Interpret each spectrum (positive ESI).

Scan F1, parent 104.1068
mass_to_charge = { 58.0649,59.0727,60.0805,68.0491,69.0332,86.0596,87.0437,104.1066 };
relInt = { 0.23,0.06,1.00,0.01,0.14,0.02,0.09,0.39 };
label = ["C3H8N+ dimethyliminium","","C3H10N+ protonated trimethylamine","","","","","C5H14NO+ (precursor)"]
C5H14NO, seen as [M]+; assigned to Choline, C[N+](C)(C)CCO. Class: Organonitrogen compounds. RT = 0.8 min.
Structure candidates for C5H14NO [M]+, most likely first: Choline, C[N+](C)(C)CCO: 0.92 | not listed: 0.08

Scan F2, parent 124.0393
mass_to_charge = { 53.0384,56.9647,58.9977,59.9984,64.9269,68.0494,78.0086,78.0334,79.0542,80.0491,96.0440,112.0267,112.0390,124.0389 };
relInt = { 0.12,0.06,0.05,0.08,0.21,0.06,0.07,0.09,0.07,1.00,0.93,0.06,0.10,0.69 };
label = ["C4H5+ loss of C2HNO2","","","","","C4H6N+ loss of C2O2","","C5H4N+ loss of CH2O2","","C5H6N+ loss of CO2","C5H6NO+ loss of CO","","","C6H6NO2+ (precursor)"]
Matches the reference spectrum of nicotinic acid. Formula C6H5NO2, ion [M+H]+, structure C(=O)(O)c1cccnc1. Could also be Isonicotinic acid (O=C(O)c1ccncc1). (Pyridines and derivatives). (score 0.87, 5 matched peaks). RT = 0.9 min

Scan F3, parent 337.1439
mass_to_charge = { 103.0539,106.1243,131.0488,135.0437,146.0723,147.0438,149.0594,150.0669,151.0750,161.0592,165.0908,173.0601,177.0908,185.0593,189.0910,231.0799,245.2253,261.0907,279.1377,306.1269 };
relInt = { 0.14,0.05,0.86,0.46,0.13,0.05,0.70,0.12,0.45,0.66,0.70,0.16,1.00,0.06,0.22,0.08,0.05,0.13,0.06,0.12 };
label = ["C8H7+","","C9H7O+","C8H7O2+","C10H10O+•","C9H7O2+","C9H9O2+","C9H10O2+•","C9H11O2+","C10H9O2+","C10H13O2+","C11H9O2+","C11H13O2+","C12H9O2+","C12H13O2+","C17H11O+","","C18H13O2+ loss of C3H8O2","C19H19O2+ loss of C2H2O2",""]
Composition C21H21O4+; not identified further. RT = 0.6 min

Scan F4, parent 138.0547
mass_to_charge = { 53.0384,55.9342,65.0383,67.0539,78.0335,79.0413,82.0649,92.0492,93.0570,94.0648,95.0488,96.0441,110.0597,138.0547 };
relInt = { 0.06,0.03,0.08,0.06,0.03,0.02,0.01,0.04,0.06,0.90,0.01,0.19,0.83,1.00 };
label = ["C4H5+ loss of C3H3NO2","","C5H5+ loss of C2H3NO2","C5H7+ loss of C2HNO2","","","","C6H6N+ loss of CH2O2","","C6H8N+ loss of CO2","","C5H6NO+ loss of C2H2O","C6H8NO+ loss of CO","C7H8NO2+ (precursor)"]
Composition C7H8NO2+; not identified further. Class: Pyridines and derivatives. RT = 0.8 min

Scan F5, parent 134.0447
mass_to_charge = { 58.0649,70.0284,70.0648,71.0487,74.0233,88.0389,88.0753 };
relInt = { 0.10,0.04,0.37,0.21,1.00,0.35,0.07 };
label = ["","C3H4NO+ loss of CH2O2 + H2O","","","C2H4NO2+ loss of C2H4O2","C3H6NO2+ loss of CH2O2",""]
Composition C4H8NO4+; not identified further. Class: Carboxylic acids and derivatives. RT = 0.8 min

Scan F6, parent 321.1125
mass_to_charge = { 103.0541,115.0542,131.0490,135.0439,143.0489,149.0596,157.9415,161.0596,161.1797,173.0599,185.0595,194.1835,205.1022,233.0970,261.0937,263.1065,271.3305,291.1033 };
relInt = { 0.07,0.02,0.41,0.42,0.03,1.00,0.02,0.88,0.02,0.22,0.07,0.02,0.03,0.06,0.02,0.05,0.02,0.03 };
label = ["C8H7+","","C9H7O+","C8H7O2+","","C9H9O2+","","C10H9O2+","","C11H9O2+","C12H9O2+","","","","","C18H15O2+ loss of C2H2O2","",""]
Composition C20H17O4+; not identified further. RT = 0.6 min

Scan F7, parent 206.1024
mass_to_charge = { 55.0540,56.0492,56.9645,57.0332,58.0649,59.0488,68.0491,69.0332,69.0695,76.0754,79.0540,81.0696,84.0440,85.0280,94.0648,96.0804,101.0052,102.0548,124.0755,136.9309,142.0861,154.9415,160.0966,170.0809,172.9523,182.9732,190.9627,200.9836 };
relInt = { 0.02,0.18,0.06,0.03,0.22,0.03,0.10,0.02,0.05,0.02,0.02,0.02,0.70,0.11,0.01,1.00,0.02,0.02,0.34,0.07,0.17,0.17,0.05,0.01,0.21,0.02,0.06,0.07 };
label = ["","C3H6N+","","","C3H8N+","","C4H6N+","","C5H9+","","","","C4H6NO+","C4H5O2+","","C6H10N+","","","C7H10NO+ loss of CH6O4","","C7H12NO2+ loss of CH2O2 + H2O","","C7H14NO3+ loss of CH2O2","","","","",""]
Likely formula C8H15NO5 ([M+H]+, ion C8H16NO5+). Class: Carboxylic acids and derivatives. RT = 0.9 min.
Structure candidates for C8H15NO5 [M+H]+, most likely first: 2-(2-hydroxypropylamino)pentanedioic acid, CC(O)CNC(CCC(=O)O)C(=O)O: 0.19 | not listed: 0.81

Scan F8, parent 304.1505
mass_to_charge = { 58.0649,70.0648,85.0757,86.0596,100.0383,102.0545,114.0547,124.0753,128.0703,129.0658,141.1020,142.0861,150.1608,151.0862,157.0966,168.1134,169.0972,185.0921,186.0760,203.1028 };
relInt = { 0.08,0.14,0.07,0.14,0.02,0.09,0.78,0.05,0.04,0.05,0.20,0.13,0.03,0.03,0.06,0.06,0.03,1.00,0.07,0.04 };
label = ["","C4H8N+","C4H9N2+","C4H8NO+","","C4H8NO2+","C5H8NO2+","","C6H10NO2+","C5H9N2O2+","C7H13N2O+","C7H12NO2+","","","C7H13N2O2+","C8H14N3O+","C8H13N2O2+","C8H13N2O3+","C8H12NO4+","C8H15N2O4+"]
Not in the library, but it fragments like Deoxymugineic acid (DMA) (O=C(O)C(O)CCNC(CCN1CCC1C(=O)O)C(=O)O) offset by -0.9840 = +HN -O. That gives C12H21N3O6 ([M+H]+). Reads as O replaced by NH (such as acid to amide). Treat the relationship as a lead only. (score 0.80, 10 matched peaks). RT = 0.8 min

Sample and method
Source: Piper arboreum
This injection: method: Orbitrap ID-X, LC-MS/MS
Project: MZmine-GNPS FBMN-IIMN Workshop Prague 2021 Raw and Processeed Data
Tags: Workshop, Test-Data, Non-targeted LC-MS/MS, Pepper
